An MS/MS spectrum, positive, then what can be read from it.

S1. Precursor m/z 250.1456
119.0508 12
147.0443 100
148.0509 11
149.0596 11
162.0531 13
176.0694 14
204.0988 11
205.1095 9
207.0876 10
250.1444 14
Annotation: Composition C14H20NO3+; not identified further. (p = 0.97). Observed at 2.8 min.
Assigned peaks: 250.1444 = C14H20NO3+ precursor | 176.0694 = C10H10NO2+ (C4H10O lost) | 162.0531 = C9H8NO2+ (C5H12O lost) | 149.0596 = C9H9O2+ (C5H11NO lost) | 147.0443 = C9H7O2+ (C5H13NO lost)

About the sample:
Mass spectrometer: maXis
This injection: dose: 10 µM; extract: methanol; run type: standard
Title: NIH Pharmacologically Active Library
Repository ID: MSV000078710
